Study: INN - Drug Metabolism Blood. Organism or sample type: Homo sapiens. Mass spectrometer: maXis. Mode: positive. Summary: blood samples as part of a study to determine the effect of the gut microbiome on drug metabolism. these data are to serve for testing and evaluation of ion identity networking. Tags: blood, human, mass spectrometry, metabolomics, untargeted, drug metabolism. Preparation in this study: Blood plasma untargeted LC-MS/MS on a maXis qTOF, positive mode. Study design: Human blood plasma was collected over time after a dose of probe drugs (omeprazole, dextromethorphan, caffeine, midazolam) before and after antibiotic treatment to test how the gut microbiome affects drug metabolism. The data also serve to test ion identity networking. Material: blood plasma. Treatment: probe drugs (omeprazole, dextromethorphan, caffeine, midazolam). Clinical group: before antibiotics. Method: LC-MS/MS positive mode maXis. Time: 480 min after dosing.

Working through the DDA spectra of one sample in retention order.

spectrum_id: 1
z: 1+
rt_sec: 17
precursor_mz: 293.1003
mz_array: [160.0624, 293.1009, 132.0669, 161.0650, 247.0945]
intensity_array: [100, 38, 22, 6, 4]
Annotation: Best structure, with high confidence: EDTA, O=C(O)CN(CCN(CC(=O)O)CC(=O)O)CC(=O)O (C10H16N2O8, [M+H]+).
Assigned peaks: 293.1009 precursor | 247.0945 C9H15N2O6+ (loss of CH2O2) | 132.0669 C5H10NO3+
Candidates for C10H16N2O8 [M+H]+, with the chance of each: EDTA, O=C(O)CN(CCN(CC(=O)O)CC(=O)O)CC(=O)O, p=0.94 | none of these, p=0.06

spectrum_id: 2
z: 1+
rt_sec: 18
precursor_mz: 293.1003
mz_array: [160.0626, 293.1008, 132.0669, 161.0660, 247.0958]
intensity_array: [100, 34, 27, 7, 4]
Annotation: Level 2: EDTA | C10H16N2O8 | [M+H]+ | O=C(O)CN(CCN(CC(=O)O)CC(=O)O)CC(=O)O Isomers are not excluded.
Assigned peaks: 293.1008 precursor | 132.0669 C5H10NO3+

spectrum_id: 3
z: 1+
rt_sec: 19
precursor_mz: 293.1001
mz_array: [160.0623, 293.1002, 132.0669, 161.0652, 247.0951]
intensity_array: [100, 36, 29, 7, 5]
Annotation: EDTA, C10H16N2O8, [M+H]+, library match (level 2). SMILES O=C(O)CN(CCN(CC(=O)O)CC(=O)O)CC(=O)O A positional isomer or stereoisomer could give the same spectrum.
Assigned peaks: 293.1002 precursor | 247.0951 C9H15N2O6+ (loss of CH2O2) | 132.0669 C5H10NO3+

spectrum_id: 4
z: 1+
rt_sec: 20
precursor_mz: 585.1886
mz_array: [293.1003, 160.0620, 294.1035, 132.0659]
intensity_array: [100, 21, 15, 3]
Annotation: Ion formula C20H33N4O16+; adduct and structure open.
Assigned peaks: 160.0620 C6H10NO4+

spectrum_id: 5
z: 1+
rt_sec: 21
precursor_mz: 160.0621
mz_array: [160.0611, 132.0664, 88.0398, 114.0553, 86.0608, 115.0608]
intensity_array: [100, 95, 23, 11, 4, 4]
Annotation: Ion formula C6H10NO4+; adduct and structure open. Possibly formed in the source.
Assigned peaks: 160.0611 precursor | 132.0664 C5H10NO3+ (loss of CO) | 114.0553 C5H8NO2+ (loss of CH2O2) | 88.0398 C3H6NO2+ (loss of C3H4O2) | 86.0608 C4H8NO+ (loss of C2H2O3)

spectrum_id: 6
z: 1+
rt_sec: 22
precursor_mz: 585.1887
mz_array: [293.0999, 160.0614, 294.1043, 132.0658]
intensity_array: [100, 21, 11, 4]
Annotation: Ion formula C20H33N4O16+; adduct and structure open. Class: Carboxylic acids and derivatives.
Assigned peaks: 160.0614 C6H10NO4+

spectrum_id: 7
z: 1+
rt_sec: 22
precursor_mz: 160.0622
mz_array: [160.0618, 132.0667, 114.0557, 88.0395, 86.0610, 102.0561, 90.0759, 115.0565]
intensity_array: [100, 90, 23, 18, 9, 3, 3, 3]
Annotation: Ion formula C6H10NO4+; adduct and structure open. Possibly formed in the source.
Assigned peaks: 160.0618 precursor | 132.0667 C5H10NO3+ (loss of CO) | 114.0557 C5H8NO2+ (loss of CH2O2) | 88.0395 C3H6NO2+ (loss of C3H4O2) | 86.0610 C4H8NO+ (loss of C2H2O3)

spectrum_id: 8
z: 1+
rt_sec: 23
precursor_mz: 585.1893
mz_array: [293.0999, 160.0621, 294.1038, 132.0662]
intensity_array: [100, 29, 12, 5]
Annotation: Ion formula C20H33N4O16+; adduct and structure open. Class: Carboxylic acids and derivatives.
Assigned peaks: 160.0621 C6H10NO4+ | 132.0662 C5H10NO3+

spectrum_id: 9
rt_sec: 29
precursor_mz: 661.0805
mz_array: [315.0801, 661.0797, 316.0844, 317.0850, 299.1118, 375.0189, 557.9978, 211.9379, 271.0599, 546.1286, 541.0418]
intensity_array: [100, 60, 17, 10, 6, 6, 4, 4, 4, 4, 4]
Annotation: No confident match or formula.

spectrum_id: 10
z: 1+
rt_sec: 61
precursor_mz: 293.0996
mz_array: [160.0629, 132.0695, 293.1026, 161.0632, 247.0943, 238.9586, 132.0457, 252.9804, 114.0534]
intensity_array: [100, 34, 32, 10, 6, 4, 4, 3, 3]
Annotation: Best structure, with high confidence: EDTA, O=C(O)CN(CCN(CC(=O)O)CC(=O)O)CC(=O)O (C10H16N2O8, [M+H]+).
Assigned peaks: 247.0943 C9H15N2O6+ (loss of CH2O2)
Candidates for C10H16N2O8 [M+H]+, with the chance of each: EDTA, O=C(O)CN(CCN(CC(=O)O)CC(=O)O)CC(=O)O, p=0.94 | none of these, p=0.06

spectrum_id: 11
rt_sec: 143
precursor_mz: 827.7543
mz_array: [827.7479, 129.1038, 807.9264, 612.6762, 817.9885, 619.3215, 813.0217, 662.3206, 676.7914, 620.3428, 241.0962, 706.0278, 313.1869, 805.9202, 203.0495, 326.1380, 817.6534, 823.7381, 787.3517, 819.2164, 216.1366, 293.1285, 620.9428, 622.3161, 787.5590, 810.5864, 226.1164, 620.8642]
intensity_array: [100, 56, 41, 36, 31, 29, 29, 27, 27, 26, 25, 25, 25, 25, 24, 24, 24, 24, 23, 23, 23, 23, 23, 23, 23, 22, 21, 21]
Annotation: Unassigned.

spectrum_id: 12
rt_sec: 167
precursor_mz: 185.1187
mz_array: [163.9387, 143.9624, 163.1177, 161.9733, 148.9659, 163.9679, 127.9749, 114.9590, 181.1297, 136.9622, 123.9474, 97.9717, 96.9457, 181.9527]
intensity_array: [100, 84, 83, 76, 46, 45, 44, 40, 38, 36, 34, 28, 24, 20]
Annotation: Unassigned.

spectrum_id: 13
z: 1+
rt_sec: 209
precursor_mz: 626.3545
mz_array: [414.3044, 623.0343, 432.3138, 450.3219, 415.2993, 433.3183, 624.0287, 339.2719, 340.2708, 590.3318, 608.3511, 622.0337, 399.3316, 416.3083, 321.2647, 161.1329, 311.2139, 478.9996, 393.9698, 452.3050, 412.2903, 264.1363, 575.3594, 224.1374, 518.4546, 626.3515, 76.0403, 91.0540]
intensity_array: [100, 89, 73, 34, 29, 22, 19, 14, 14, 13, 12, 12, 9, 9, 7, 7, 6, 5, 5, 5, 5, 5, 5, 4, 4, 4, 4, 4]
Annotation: C32H52NO11+; most likely C32H51NO11 as [M+H]+. No structure assigned. Class: Steroids and steroid derivatives.
Assigned peaks: 626.3515 precursor | 590.3318 C32H48NO9+ (loss of 2 H2O) | 452.3050 C25H42NO6+ | 450.3219 C26H44NO5+ | 432.3138 C26H42NO4+ | 415.2993 C30H39O+ | 414.3044 C26H40NO3+ | 412.2903 C19H42NO8+ | 339.2719 C24H35O+ | 321.2647 C17H37O5+ | 264.1363 C18H18NO+ | 161.1329 C12H17+ | 91.0540 C7H7+ | 76.0403 C2H6NO2+
Candidates for C32H51NO11 [M+H]+, with the chance of each: Glycochenodeoxycholic acid 3-glucuronide, CC(CCC(=O)NCC(=O)O)C1CCC2C3C(O)CC4CC(OC5OC(C(=O)O)C(O)C(O)C5O)CCC4(C)C3CCC12C, p=0.23 | CC(CCC(=O)NCC(=O)O)C1CCC2C3CCC4CC(OC5OC(C(=O)O)C(O)C(O)C5O)CCC4(C)C3CC(O)C12C (in silico), p=0.08 | none of these, p=0.69

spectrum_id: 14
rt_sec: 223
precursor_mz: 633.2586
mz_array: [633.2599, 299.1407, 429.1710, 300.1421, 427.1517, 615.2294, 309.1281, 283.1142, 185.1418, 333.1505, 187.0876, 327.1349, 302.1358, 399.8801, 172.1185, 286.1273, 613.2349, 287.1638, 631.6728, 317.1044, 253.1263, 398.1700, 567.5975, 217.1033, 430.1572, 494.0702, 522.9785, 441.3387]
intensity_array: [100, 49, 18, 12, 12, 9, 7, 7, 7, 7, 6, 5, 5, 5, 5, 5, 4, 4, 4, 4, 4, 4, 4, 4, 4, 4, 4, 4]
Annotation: Not annotated.

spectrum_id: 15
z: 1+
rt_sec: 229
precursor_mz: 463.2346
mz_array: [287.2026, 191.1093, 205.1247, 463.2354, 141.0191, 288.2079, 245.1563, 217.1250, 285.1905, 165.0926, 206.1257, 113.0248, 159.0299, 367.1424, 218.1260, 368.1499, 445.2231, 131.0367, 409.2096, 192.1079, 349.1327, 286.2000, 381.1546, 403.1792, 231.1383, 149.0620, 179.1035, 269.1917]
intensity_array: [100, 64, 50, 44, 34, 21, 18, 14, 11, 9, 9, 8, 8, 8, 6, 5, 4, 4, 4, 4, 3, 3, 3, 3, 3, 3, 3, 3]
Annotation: Ion formula C25H35O8+; adduct and structure open.
Assigned peaks: 463.2354 precursor | 367.1424 C18H23O8+ (loss of C7H12) | 287.2026 C19H27O2+ | 245.1563 C16H21O2+ | 205.1247 C13H17O2+ | 165.0926 C10H13O2+ | 159.0299 C6H7O5+ | 141.0191 C6H5O4+ | 113.0248 C5H5O3+

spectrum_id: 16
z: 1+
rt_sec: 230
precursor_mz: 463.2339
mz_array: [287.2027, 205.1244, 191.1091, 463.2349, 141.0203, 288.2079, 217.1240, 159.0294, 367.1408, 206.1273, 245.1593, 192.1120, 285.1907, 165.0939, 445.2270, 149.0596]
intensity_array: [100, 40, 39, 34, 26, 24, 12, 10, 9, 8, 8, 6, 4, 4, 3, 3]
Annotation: Ion formula C25H35O8+; adduct and structure open.
Assigned peaks: 463.2349 precursor | 367.1408 C18H23O8+ (loss of C7H12) | 287.2027 C19H27O2+ | 217.1240 C14H17O2+ | 205.1244 C13H17O2+ | 159.0294 C6H7O5+

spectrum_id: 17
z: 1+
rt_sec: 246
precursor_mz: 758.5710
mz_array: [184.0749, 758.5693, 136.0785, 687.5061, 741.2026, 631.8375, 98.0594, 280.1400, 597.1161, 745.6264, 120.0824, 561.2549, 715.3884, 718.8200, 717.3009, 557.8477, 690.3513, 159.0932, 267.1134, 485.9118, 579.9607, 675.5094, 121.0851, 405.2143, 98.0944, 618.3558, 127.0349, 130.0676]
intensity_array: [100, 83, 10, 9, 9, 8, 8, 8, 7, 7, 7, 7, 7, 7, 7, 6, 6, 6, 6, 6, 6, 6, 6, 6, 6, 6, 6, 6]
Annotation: Level 3: PC 34:2 | C42H80NO8P | [M+H]+.
Assigned peaks: 758.5693 precursor | 687.5061 C42H72O5P+ (loss of H9NO3) | 675.5094 C41H72O5P+ (loss of CH9NO3) | 267.1134 C14H20O3P+ | 121.0851 C5H13O3+ | 120.0824 C8H10N+ | 98.0594 C5H8NO+

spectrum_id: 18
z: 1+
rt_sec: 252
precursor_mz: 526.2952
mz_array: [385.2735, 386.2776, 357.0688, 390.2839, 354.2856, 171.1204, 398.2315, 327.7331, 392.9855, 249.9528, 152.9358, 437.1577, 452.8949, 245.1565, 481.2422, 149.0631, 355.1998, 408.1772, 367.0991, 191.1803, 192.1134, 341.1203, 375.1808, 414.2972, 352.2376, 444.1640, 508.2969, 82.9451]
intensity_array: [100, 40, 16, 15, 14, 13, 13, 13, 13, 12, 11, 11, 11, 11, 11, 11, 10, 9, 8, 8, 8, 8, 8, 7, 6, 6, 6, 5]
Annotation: lysophosphatidylethanolamine; LPE 22:6; C27H44NO7P; [M+H]+. The chain is known only by its carbons and double bonds.
Assigned peaks: 385.2735 C25H37O3+ | 245.1565 C16H21O2+ | 191.1803 C14H23+

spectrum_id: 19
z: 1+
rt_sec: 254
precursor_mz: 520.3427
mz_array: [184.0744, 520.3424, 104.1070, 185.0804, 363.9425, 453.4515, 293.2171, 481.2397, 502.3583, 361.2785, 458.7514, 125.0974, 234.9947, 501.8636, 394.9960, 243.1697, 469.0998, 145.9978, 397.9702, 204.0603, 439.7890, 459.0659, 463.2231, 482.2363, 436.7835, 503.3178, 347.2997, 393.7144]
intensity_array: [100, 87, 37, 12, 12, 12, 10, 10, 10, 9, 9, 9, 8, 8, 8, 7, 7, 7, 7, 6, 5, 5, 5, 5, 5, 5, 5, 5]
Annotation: Level 3: LPC 18:2 | C26H50NO7P | [M+H]+.
Assigned peaks: 520.3424 precursor | 503.3178 C26H48O7P+ (loss of NH3) | 125.0974 C8H13O+ | 104.1070 C5H14NO+

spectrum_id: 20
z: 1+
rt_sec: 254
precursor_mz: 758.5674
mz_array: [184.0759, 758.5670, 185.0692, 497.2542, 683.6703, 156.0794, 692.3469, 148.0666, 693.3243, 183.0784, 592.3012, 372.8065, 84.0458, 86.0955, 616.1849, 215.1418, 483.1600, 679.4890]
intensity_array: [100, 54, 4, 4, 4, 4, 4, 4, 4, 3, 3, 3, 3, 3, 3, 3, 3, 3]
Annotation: phosphatidylcholine; PC 34:2; C42H80NO8P; [M+H]+.
Assigned peaks: 758.5670 precursor | 184.0759 C12H10NO+

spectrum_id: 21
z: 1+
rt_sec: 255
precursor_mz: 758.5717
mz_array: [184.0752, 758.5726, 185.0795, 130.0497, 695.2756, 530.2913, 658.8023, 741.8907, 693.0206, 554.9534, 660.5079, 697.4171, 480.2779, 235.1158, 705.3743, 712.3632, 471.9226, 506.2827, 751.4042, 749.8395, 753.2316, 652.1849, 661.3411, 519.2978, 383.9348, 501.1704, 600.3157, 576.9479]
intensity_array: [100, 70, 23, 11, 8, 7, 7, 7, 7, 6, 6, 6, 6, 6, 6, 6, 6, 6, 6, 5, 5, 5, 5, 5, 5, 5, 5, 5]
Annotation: [M+H]+ of PC 34:2, C42H80NO8P (rule-based lipid annotation).
Assigned peaks: 758.5726 precursor | 660.5079 C40H71NO4P+ (loss of C2H10O4) | 506.2827 C24H45NO8P+ | 480.2779 C22H43NO8P+ | 130.0497 C5H8NO3+

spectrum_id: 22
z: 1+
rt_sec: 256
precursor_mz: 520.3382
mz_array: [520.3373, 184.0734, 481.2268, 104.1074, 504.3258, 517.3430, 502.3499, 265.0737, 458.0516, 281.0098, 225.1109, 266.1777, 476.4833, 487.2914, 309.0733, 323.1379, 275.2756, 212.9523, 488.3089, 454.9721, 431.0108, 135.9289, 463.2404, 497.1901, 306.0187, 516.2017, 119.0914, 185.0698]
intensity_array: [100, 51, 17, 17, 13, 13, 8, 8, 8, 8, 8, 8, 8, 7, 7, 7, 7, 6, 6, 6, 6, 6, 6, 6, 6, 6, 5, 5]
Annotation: Lipid: LPC 18:2 (C26H50NO7P, [M+H]+).
Assigned peaks: 520.3373 precursor | 488.3089 C25H47NO6P+ (loss of CH4O) | 275.2756 C20H35+ | 266.1777 C15H24NO3+ | 225.1109 C12H17O4+ | 184.0734 C5H15NO4P+ | 104.1074 C5H14NO+
